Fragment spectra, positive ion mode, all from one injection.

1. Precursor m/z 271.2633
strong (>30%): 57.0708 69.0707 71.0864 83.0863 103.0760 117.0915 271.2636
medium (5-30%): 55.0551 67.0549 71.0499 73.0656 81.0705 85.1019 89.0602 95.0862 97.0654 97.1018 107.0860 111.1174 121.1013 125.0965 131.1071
Likely formula C17H34O2 ([M+H]+, ion C17H35O2+). Class: Fatty Acyls. RT = 0.3 min.
Peak assignments: 271.2636: precursor | 131.1071: C7H15O2+ | 125.0965: C8H13O+ | 121.1013: C9H13+ | 117.0915: C6H13O2+ | 111.1174: C8H15+ | 107.0860: C8H11+ | 103.0760: C5H11O2+ | 97.1018: C7H13+ | 97.0654: C6H9O+ | 95.0862: C7H11+ | 85.1019: C6H13+ | 83.0863: C6H11+ | 81.0705: C6H9+ | 73.0656: C4H9O+ | 71.0864: C5H11+ | 71.0499: C4H7O+ | 69.0707: C5H9+ | 67.0549: C5H7+ | 57.0708: C4H9+ | 55.0551: C4H7+
Candidates for C17H34O2 [M+H]+, with the chance of each: Methyl hexadecanoate, CCCCCCCCCCCCCCCC(=O)OC (0.38) | other (0.62)

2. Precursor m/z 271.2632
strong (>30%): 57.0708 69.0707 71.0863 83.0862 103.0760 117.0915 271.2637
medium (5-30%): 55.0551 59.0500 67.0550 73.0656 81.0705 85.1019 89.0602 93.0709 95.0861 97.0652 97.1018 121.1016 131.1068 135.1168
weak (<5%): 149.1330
Likely formula C17H34O2 ([M+H]+, ion C17H35O2+). Class: Fatty Acyls. RT = 0.3 min.
Peak assignments: 271.2637: precursor | 149.1330: C11H17+ | 135.1168: C10H15+ | 131.1068: C7H15O2+ | 121.1016: C9H13+ | 117.0915: C6H13O2+ | 103.0760: C5H11O2+ | 97.1018: C7H13+ | 97.0652: C6H9O+ | 95.0861: C7H11+ | 93.0709: C7H9+ | 85.1019: C6H13+ | 83.0862: C6H11+ | 81.0705: C6H9+ | 73.0656: C4H9O+ | 71.0863: C5H11+ | 69.0707: C5H9+ | 67.0550: C5H7+ | 59.0500: C3H7O+ | 57.0708: C4H9+ | 55.0551: C4H7+
Candidates for C17H34O2 [M+H]+, with the chance of each: Methyl hexadecanoate, CCCCCCCCCCCCCCCC(=O)OC (0.38) | other (0.62)

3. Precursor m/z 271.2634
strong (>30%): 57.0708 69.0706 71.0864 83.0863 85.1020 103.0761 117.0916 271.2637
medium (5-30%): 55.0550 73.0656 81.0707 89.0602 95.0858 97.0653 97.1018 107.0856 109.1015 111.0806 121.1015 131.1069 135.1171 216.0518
Likely formula C17H34O2 ([M+H]+, ion C17H35O2+). Class: Fatty Acyls. RT = 0.4 min.
Peak assignments: 271.2637: precursor | 135.1171: C10H15+ | 131.1069: C7H15O2+ | 121.1015: C9H13+ | 117.0916: C6H13O2+ | 111.0806: C7H11O+ | 109.1015: C8H13+ | 107.0856: C8H11+ | 103.0761: C5H11O2+ | 97.1018: C7H13+ | 97.0653: C6H9O+ | 95.0858: C7H11+ | 85.1020: C6H13+ | 83.0863: C6H11+ | 81.0707: C6H9+ | 73.0656: C4H9O+ | 71.0864: C5H11+ | 69.0706: C5H9+ | 57.0708: C4H9+ | 55.0550: C4H7+
Candidates for C17H34O2 [M+H]+, with the chance of each: Methyl hexadecanoate, CCCCCCCCCCCCCCCC(=O)OC (0.38) | other (0.62)

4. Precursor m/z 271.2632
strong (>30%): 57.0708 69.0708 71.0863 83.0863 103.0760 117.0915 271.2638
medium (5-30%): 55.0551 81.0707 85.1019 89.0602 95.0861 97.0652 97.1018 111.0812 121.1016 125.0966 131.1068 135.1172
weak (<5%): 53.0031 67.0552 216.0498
Likely formula C17H34O2 ([M+H]+, ion C17H35O2+). Class: Fatty Acyls. RT = 0.4 min.
Peak assignments: 271.2638: precursor | 135.1172: C10H15+ | 131.1068: C7H15O2+ | 125.0966: C8H13O+ | 121.1016: C9H13+ | 117.0915: C6H13O2+ | 111.0812: C7H11O+ | 103.0760: C5H11O2+ | 97.1018: C7H13+ | 97.0652: C6H9O+ | 95.0861: C7H11+ | 85.1019: C6H13+ | 83.0863: C6H11+ | 81.0707: C6H9+ | 71.0863: C5H11+ | 69.0708: C5H9+ | 67.0552: C5H7+ | 57.0708: C4H9+ | 55.0551: C4H7+
Candidates for C17H34O2 [M+H]+, with the chance of each: Methyl hexadecanoate, CCCCCCCCCCCCCCCC(=O)OC (0.38) | other (0.62)

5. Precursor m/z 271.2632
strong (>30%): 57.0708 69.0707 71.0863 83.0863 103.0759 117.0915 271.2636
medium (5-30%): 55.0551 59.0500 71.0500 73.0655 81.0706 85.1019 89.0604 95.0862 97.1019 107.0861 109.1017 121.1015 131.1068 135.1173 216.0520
Likely formula C17H34O2 ([M+H]+, ion C17H35O2+). Class: Fatty Acyls. RT = 0.4 min.
Peak assignments: 271.2636: precursor | 135.1173: C10H15+ | 131.1068: C7H15O2+ | 121.1015: C9H13+ | 117.0915: C6H13O2+ | 109.1017: C8H13+ | 107.0861: C8H11+ | 103.0759: C5H11O2+ | 97.1019: C7H13+ | 95.0862: C7H11+ | 85.1019: C6H13+ | 83.0863: C6H11+ | 81.0706: C6H9+ | 73.0655: C4H9O+ | 71.0863: C5H11+ | 71.0500: C4H7O+ | 69.0707: C5H9+ | 59.0500: C3H7O+ | 57.0708: C4H9+ | 55.0551: C4H7+
Candidates for C17H34O2 [M+H]+, with the chance of each: Methyl hexadecanoate, CCCCCCCCCCCCCCCC(=O)OC (0.38) | other (0.62)

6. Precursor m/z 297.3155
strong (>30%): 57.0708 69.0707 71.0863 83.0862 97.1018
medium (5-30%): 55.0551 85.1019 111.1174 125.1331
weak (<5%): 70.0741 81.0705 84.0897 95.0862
Composition C20H41O+; not identified further. RT = 0.7 min.
Peak assignments: 125.1331: C9H17+ | 111.1174: C8H15+ | 97.1018: C7H13+ | 85.1019: C6H13+ | 83.0862: C6H11+ | 71.0863: C5H11+ | 69.0707: C5H9+ | 57.0708: C4H9+ | 55.0551: C4H7+
Candidates for C20H40O [M+H]+, with the chance of each: phytol, CC(=CCO)CCCC(C)CCCC(C)CCCC(C)C (0.30) | other (0.70)

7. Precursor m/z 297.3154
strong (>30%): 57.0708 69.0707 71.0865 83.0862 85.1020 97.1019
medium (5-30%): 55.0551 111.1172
Likely formula C20H40O ([M+H]+, ion C20H41O+). RT = 0.7 min.
Peak assignments: 111.1172: C8H15+ | 97.1019: C7H13+ | 85.1020: C6H13+ | 83.0862: C6H11+ | 71.0865: C5H11+ | 69.0707: C5H9+ | 57.0708: C4H9+ | 55.0551: C4H7+

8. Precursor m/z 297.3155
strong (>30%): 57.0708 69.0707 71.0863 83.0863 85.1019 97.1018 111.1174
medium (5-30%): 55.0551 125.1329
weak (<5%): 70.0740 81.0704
Composition C20H41O+; not identified further. RT = 0.7 min.
Peak assignments: 125.1329: C9H17+ | 111.1174: C8H15+ | 97.1018: C7H13+ | 85.1019: C6H13+ | 83.0863: C6H11+ | 71.0863: C5H11+ | 69.0707: C5H9+ | 57.0708: C4H9+ | 55.0551: C4H7+
Candidates for C20H40O [M+H]+, with the chance of each: phytol, CC(=CCO)CCCC(C)CCCC(C)CCCC(C)C (0.30) | other (0.70)

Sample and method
Source given for the study: environmental samples
Study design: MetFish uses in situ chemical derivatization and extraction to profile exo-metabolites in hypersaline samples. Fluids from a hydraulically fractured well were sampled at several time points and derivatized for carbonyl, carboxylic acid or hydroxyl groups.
This injection: method: hydroxyl derivatization
Data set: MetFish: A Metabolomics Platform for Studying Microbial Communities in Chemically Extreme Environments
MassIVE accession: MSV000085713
